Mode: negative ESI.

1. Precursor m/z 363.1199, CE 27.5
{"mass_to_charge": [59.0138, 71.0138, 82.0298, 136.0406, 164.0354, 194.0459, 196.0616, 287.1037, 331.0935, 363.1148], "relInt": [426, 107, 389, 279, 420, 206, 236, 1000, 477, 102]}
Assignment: Likely formula C17H20N2O7 ([M-H]-, ion C17H19N2O7-).
Fragment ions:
  331.0935 C16H15N2O6- (loss of CH4O)
  287.1037 C15H15N2O4- (loss of C2H4O3)
  196.0616 C9H10NO4-
  194.0459 C9H8NO4-
  164.0354 C8H6NO3-
  136.0406 C7H6NO2-
  82.0298 C4H4NO-
  71.0138 C3H3O2-
  59.0138 C2H3O2-

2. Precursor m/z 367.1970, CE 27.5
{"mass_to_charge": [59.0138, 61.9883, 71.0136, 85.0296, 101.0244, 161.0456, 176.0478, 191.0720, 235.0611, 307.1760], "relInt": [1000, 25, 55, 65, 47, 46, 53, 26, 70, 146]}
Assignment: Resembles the [M+HCOO]- spectrum of 2-(hydroxymethyl)-6-(3-hydroxy-6-methylheptoxy)oxane-3,4,5-triol (CC(C)CCC(O)CCOC1OC(CO)C(O)C(O)C1O, m/z 353.1817); the precursor differs by +CH2. Ion C16H31O9-, neutral C15H30O7. Most simply one more CH2 (methylated form or homolog), position undetermined. The scaffold is a hypothesis.
Fragment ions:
  161.0456 C6H9O5-
  101.0244 C4H5O3-
  85.0296 C4H5O2-
  71.0136 C3H3O2-
  59.0138 C2H3O2-

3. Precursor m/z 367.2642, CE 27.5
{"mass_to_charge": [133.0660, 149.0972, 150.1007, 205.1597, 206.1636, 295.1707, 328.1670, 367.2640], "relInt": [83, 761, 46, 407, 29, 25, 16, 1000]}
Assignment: Likely formula C25H36O2 ([M-H]-, ion C25H35O2-).
Candidates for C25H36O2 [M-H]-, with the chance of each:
  CC(C)(C)CC(C)(C)c1ccc(O)c(Cc2cc(C(C)(C)C)ccc2O)c1 (in silico) 0.18
  CC(C)(C)c1cc(Cc2cccc(C(C)(C)C)c2O)c(O)c(C(C)(C)C)c1 0.04
  CC(C)(C)c1ccc(O)c(Cc2cc(C(C)(C)C)cc(C(C)(C)C)c2O)c1 (in silico) 0.03
  something else 0.75
Fragment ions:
  367.2640 C25H35O2- (precursor)
  205.1597 C14H21O-
  149.0972 C10H13O-
  133.0660 C9H9O-

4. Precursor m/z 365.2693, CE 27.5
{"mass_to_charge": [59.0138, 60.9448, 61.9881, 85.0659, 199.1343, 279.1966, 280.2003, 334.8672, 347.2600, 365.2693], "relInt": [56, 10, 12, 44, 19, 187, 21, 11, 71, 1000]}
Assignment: Ion formula C22H37O4-; adduct and structure open.
Fragment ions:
  365.2693 C22H37O4- (precursor)
  347.2600 C22H35O3- (loss of H2O)
  279.1966 C17H27O3- (loss of C5H10O)
  199.1343 C11H19O3-
  85.0659 C5H9O-
  59.0138 C2H3O2-

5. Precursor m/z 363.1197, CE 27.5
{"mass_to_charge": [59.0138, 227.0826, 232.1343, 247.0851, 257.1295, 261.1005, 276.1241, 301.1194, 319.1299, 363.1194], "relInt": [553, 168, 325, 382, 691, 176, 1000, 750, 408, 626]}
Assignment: Likely formula C17H20N2O7 ([M-H]-, ion C17H19N2O7-).
Fragment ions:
  363.1194 C17H19N2O7- (precursor)
  319.1299 C16H19N2O5- (loss of CO2)
  301.1194 C16H17N2O4- (loss of CH2O3)
  276.1241 C15H18NO4- (loss of C2HNO3)
  261.1005 C14H15NO4-•
  257.1295 C15H17N2O2-
  247.0851 C13H13NO4-•
  232.1343 C14H18NO2-
  227.0826 C13H11N2O2-
  59.0138 C2H3O2-

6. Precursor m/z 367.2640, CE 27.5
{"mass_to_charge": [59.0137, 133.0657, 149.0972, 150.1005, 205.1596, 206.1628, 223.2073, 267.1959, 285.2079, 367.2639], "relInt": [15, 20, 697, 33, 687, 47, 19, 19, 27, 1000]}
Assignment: Likely formula C25H36O2 ([M-H]-, ion C25H35O2-).
Candidates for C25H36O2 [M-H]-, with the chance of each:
  CC(C)(C)CC(C)(C)c1ccc(O)c(Cc2cc(C(C)(C)C)ccc2O)c1 (in silico) 0.18
  CC(C)(C)c1cc(Cc2cccc(C(C)(C)C)c2O)c(O)c(C(C)(C)C)c1 0.04
  CC(C)(C)c1ccc(O)c(Cc2cc(C(C)(C)C)cc(C(C)(C)C)c2O)c1 (in silico) 0.03
  something else 0.75
Fragment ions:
  367.2639 C25H35O2- (precursor)
  205.1596 C14H21O-
  149.0972 C10H13O-

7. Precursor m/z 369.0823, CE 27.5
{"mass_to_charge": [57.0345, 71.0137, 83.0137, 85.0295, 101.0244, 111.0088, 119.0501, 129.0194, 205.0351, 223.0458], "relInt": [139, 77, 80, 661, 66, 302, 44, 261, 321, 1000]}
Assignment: Likely formula C16H18O10 ([M-H]-, ion C16H17O10-).
Candidates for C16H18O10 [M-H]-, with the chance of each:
  COC(C(O)C(=O)O)C(O)C(OC(=O)C=Cc1ccc(O)cc1)C(=O)O (in silico) 0.09
  COC(C(OC(=O)C=Cc1ccc(O)cc1)C(=O)O)C(O)C(O)C(=O)O (in silico) 0.04
  something else 0.87
Fragment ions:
  223.0458 C7H11O8-
  205.0351 C7H9O7-
  129.0194 C5H5O4-
  119.0501 C8H7O-
  111.0088 C5H3O3-
  101.0244 C4H5O3-
  85.0295 C4H5O2-
  83.0137 C4H3O2-
  71.0137 C3H3O2-
  57.0345 C3H5O-

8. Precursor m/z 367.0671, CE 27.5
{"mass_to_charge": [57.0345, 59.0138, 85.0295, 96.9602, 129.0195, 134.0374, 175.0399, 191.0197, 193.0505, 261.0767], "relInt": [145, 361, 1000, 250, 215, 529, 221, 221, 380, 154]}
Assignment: Ion formula C16H15O10-; adduct and structure open.
Fragment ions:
  261.0767 C14H13O5-
  193.0505 C10H9O4-
  191.0197 C6H7O7-
  175.0399 C10H7O3-
  134.0374 C8H6O2-•
  129.0195 C5H5O4-
  85.0295 C4H5O2-
  59.0138 C2H3O2-
  57.0345 C3H5O-

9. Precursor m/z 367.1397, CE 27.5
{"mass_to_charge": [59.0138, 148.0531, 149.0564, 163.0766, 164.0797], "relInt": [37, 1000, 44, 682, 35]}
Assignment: Likely formula C18H24O8 ([M-H]-, ion C18H23O8-).
Fragment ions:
  163.0766 C10H11O2-
  148.0531 C9H8O2-•

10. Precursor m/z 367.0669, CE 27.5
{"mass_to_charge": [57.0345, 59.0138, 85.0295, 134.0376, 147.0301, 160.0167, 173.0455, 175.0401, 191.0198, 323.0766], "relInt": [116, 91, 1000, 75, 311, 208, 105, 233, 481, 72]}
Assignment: Ion formula C16H15O10-; adduct and structure open.
Fragment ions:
  191.0198 C6H7O7-
  175.0401 C10H7O3-
  173.0455 C7H9O5-
  147.0301 C5H7O5-
  85.0295 C4H5O2-
  59.0138 C2H3O2-
  57.0345 C3H5O-

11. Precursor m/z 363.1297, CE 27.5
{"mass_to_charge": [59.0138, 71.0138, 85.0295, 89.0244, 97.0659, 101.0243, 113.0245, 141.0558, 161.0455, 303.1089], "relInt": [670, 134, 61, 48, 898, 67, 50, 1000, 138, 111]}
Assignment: Tentative composition C15H23O10-.
Fragment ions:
  303.1089 C13H19O8- (loss of C2H4O2)
  161.0455 C6H9O5-
  141.0558 C7H9O3-
  113.0245 C5H5O3-
  101.0243 C4H5O3-
  97.0659 C6H9O-
  89.0244 C3H5O3-
  85.0295 C4H5O2-
  71.0138 C3H3O2-
  59.0138 C2H3O2-

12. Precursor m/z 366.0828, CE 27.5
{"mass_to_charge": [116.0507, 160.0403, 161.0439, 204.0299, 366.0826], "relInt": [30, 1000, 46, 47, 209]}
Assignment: Likely formula C16H17NO9 ([M-H]-, ion C16H16NO9-).
Candidates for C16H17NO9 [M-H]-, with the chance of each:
  Xanthurenate-8-O-glucoside, O=C(O)c1cc(O)c2cccc(OC3OC(CO)C(O)C(O)C3O)c2n1 0.35
  Zeanoside B, O=C(O)c1cc(=O)[nH]c2c(OC3OC(CO)C(O)C(O)C3O)cccc12 0.16
  O=C(O)c1cc(OC2OC(CO)C(O)C(O)C2O)nc2c(O)cccc12 (in silico) 0.03
  something else 0.46
Fragment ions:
  366.0826 C16H16NO9- (precursor)
  204.0299 C10H6NO4-
  160.0403 C9H6NO2-

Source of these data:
Species named by the depositors: Melia azedarach
Instrument: Q Exactive
Title: Reference metabolome of Melia azedarach, several tissues, redundant spectra removed
